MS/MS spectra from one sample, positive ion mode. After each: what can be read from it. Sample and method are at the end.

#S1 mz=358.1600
110.071 [1.00] [C5H8N3+]
197.129 [0.81] [C10H17N2O2+]
215.139 [0.57] [C10H19N2O3+]
86.097 [0.49] [C5H12N+]
129.102 [0.48] [C6H13N2O+]
176.117 [0.33] [C10H14N3+]
170.117 [0.27] [C9H16NO2+]
116.072 [0.24] [C5H10NO2+]
235.118 [0.21] [C10H19O6+]
129.065 [0.20] [C5H9N2O2+]
Annotation?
Composition C15H24N3O7+; not identified further. It comes off at 127 s.

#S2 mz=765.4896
244.131 [1.00]
229.156 [0.18] [C11H21N2O3+]
440.252 [0.17]
213.161 [0.15] [C11H21N2O2+]
245.132 [0.14]
169.134 [0.11] [C9H17N2O+]
310.213 [0.09] [C16H28N3O3+]
147.077 [0.08] [C5H11N2O3+]
423.298 [0.08]
211.144 [0.07] [C11H19N2O2+]
Which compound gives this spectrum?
C37H65N8O9+; most likely C37H64N8O9 as [M+H]+. No structure assigned. It comes off at 221 s.

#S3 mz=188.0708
188.070 [1.00] [C11H10NO2+ (precursor)]
160.075 [0.91] [C10H10NO+ (CO lost)]
129.058 [0.89]
145.053 [0.58]
128.050 [0.43] [C9H6N+ (C2H4O2 lost)]
117.056 [0.38]
130.063 [0.28]
115.054 [0.23] [C9H7+ (C2H3NO2 lost)]
146.055 [0.23]
142.066 [0.15] [C10H8N+ (CH2O2 lost)]
Best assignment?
Composition C11H10NO2+; not identified further. Class: Quinolines and derivatives. It comes off at 249 s.

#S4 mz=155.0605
155.060 [1.00] [C10H7N2+ (precursor)]
128.049 [0.52] [C9H6N+ (HCN lost)]
129.046 [0.23] [C8H5N2+ (C2H2 lost)]
101.040 [0.10] [C8H5+ (C2H2N2 lost)]
119.049 [0.05]
146.063 [0.04]
153.046 [0.04]
91.053 [0.03]
127.041 [0.03]
130.041 [0.03]
What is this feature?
C10H7N2+; most likely C10H6N2 as [M+H]+. No structure assigned. It comes off at 252 s.

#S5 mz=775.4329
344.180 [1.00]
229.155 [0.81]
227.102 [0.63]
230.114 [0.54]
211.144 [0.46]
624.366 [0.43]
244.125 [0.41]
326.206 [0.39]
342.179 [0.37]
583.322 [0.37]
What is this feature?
Composition C40H60N6NaO8+; not identified further. Another ion of the same compound would help confirm this. It comes off at 262 s.

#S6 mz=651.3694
244.129 [1.00] [C10H18N3O4+]
309.181 [0.27]
245.132 [0.24]
147.077 [0.21] [C5H11N2O3+]
227.103 [0.09]
229.154 [0.09] [C11H21N2O3+]
130.050 [0.06] [C5H8NO3+]
169.133 [0.05] [C9H17N2O+]
310.183 [0.05]
326.204 [0.04]
Which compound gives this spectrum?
Composition C31H51N6O9+; not identified further. It comes off at 271 s.

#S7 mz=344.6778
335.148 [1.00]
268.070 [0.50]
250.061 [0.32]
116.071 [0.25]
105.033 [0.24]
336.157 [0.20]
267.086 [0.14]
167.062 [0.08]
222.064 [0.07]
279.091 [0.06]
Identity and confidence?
Unknown. It comes off at 334 s.

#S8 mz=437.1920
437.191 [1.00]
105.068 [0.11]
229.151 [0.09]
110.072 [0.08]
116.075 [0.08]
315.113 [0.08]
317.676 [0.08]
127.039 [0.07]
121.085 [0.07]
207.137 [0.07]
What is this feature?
Not annotated. It comes off at 341 s.

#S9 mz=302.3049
302.305 [1.00] [C18H40NO2+ (precursor)]
284.294 [0.28] [C18H38NO+ (H2O lost)]
106.088 [0.10] [C4H12NO2+]
102.092 [0.09] [C5H12NO+]
258.280 [0.08] [C16H36NO+ (C2H4O lost)]
93.069 [0.06] [C7H9+]
88.074 [0.05] [C4H10NO+]
285.294 [0.05]
196.073 [0.04]
286.184 [0.04]
What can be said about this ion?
Composition C18H40NO2+; not identified further. It comes off at 359 s.
Structure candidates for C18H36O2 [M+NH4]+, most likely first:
stearic acid, CCCCCCCCCCCCCCCCCC(=O)O: 0.10
something else: 0.90

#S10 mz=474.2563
431.214 [1.00] [C19H37NaO7P+ (C2H5N lost)]
311.256 [0.56]
432.216 [0.30]
195.002 [0.20] [C3H9NaO6P+]
312.261 [0.13]
413.206 [0.13] [C19H35NaO6P+ (C2H7NO lost)]
351.248 [0.10] [C19H36NaO4+]
474.256 [0.10] [C21H42NNaO7P+ (precursor)]
433.214 [0.09]
176.993 [0.09]
Identity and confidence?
C21H42NNaO7P+; most likely C21H42NO7P as [M+Na]+. No structure assigned. Class: Glycerophospholipids. It comes off at 364 s.

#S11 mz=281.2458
107.087 [1.00] [C8H11+]
133.100 [0.76] [C10H13+]
105.070 [0.74] [C8H9+]
147.117 [0.69] [C11H15+]
95.085 [0.61] [C7H11+]
119.086 [0.54] [C9H11+]
91.055 [0.50] [C7H7+]
109.102 [0.47] [C8H13+]
161.132 [0.40]
149.134 [0.38] [C11H17+]
Identity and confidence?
Level 3: C18H32O2 | [M+H]+ | FA 18:2 or isomer. The chain is known only by its carbons and double bonds. It comes off at 414 s.

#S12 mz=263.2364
95.085 [1.00] [C7H11+]
147.116 [0.46] [C11H15+]
91.053 [0.37] [C7H7+]
105.069 [0.33] [C8H9+]
245.225 [0.33] [C18H29+ (H2O lost)]
93.070 [0.33] [C7H9+]
109.103 [0.32] [C8H13+]
119.084 [0.29]
81.069 [0.29] [C6H9+]
107.085 [0.28] [C8H11+]
Identity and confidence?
Composition C18H31O+; not identified further. It comes off at 415 s.

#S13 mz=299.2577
109.101 [1.00] [C8H13+]
95.085 [0.87] [C7H11+]
127.111 [0.74] [C8H15O+]
81.071 [0.52] [C6H9+]
121.101 [0.52] [C9H13+]
123.116 [0.41] [C9H15+]
133.102 [0.38] [C10H13+]
93.070 [0.35] [C7H9+]
77.040 [0.30] [C6H5+]
91.056 [0.28] [C7H7+]
What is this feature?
Composition C18H35O3+; not identified further. It comes off at 447 s.

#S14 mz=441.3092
188.069 [1.00] [C11H10NO2+]
146.060 [0.28] [C9H8NO+]
159.090 [0.21]
205.095 [0.19] [C11H13N2O2+]
189.075 [0.15]
170.057 [0.14]
132.079 [0.13] [C9H10N+]
160.094 [0.13]
147.062 [0.13]
121.097 [0.11] [C4H13N2O2+]
What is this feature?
C27H41N2O3+; most likely C27H40N2O3 as [M+H]+. No structure assigned. It comes off at 468 s.

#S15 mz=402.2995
120.080 [1.00] [C8H10N+]
166.085 [0.28] [C9H12NO2+]
103.055 [0.10] [C8H7+]
121.085 [0.10]
121.101 [0.07] [C9H13+]
93.071 [0.05] [C7H9+]
131.049 [0.05] [C9H7O+]
109.104 [0.05]
149.059 [0.05] [C9H9O2+]
95.085 [0.04] [C7H11+]
What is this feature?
C25H40NO3+; most likely C25H39NO3 as [M+H]+. No structure assigned. Class: Carboxylic acids and derivatives. It comes off at 482 s.

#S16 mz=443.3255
188.071 [1.00] [C11H10NO2+]
146.060 [0.27] [C9H8NO+]
159.091 [0.25] [C10H11N2+]
189.073 [0.14]
170.059 [0.08] [C11H8NO+]
443.324 [0.08] [C27H43N2O3+ (precursor)]
147.061 [0.06]
397.308 [0.06]
205.096 [0.06] [C11H13N2O2+]
130.064 [0.06] [C9H8N+]
Which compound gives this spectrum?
C27H42N2O3, [M+H]+: C16:0 N-Acyl Tryptophan or an isomer (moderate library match). CCCCCCCCCCCCCCCC(=O)NC(Cc1c[nH]c2ccccc12)C(=O)O Chain, branch and double-bond positions are not determined. (Organic acids and derivatives > Carboxylic acids and derivatives). It comes off at 496 s.

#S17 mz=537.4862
251.236 [1.00] [C17H31O+]
233.225 [0.84] [C17H29+]
163.146 [0.30]
269.246 [0.26] [C17H33O2+]
139.113 [0.25] [C9H15O+]
109.102 [0.25] [C8H13+]
181.156 [0.21]
135.116 [0.20] [C10H15+]
121.101 [0.19] [C9H13+]
111.119 [0.17]
Identity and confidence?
Composition C34H65O4+; not identified further. It comes off at 508 s.

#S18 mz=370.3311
86.097 [1.00] [C5H12N+]
132.101 [0.86] [C6H14NO2+]
109.101 [0.15] [C8H13+]
87.101 [0.09]
95.086 [0.09] [C7H11+]
238.257 [0.07]
327.228 [0.07]
85.106 [0.07]
97.065 [0.06]
368.422 [0.06]
Identity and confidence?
[M+H]+ of C22H43NO3. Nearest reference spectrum Leu-C16:0, O=C(O)C(CC(C)C)NC(=O)CCCCCCCCCCCCCCC; the fit is partial, so an isomer is as likely. Branching and double-bond position are not determined by this spectrum. It comes off at 511 s.

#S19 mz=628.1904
355.069 [1.00]
223.062 [0.54]
356.068 [0.45] [C7H18NO15+]
285.011 [0.45] [C7H9O12+]
299.060 [0.44] [C9H15O11+]
281.049 [0.34] [C9H13O10+]
224.065 [0.28]
225.041 [0.27] [C10H9O6+]
300.058 [0.22] [C8H14NO11+]
429.089 [0.22] [C14H21O15+]
Best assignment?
Precursor ion composition C27H34NO16+; no structure assigned. It comes off at 552 s.

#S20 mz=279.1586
149.023 [1.00] [C8H5O3+]
121.030 [0.21] [C7H5O2+]
150.028 [0.13]
137.098 [0.08] [C9H13O+]
106.065 [0.08]
93.035 [0.07] [C6H5O+]
125.069 [0.07]
222.111 [0.07]
166.919 [0.07]
111.048 [0.07]
Which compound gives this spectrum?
C16H23O4+; most likely C16H22O4 as [M+H]+. No structure assigned. It comes off at 569 s.
Structure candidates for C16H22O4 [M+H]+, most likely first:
Dibutyl phthalate, CCCCOC(=O)c1ccccc1C(=O)OCCCC: 0.26
Octyl hydrogen phthalate, CCCCCCCCOC(=O)c1ccccc1C(=O)O: 0.08
Diisobutyl phthalate, CC(C)COC(=O)c1ccccc1C(=O)OCC(C)C: 0.04
Butyl isobutyl phthalate, CCCCOC(=O)c1ccccc1C(=O)OCC(C)C: 0.04
something else: 0.58

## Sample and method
Source given for the study: environmental samples
Mass spectrometer: maXis
Preparation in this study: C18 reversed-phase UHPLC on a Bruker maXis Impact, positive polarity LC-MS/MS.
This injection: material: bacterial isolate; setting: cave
Title: Cave Bacteria Metabolic Profiling
MassIVE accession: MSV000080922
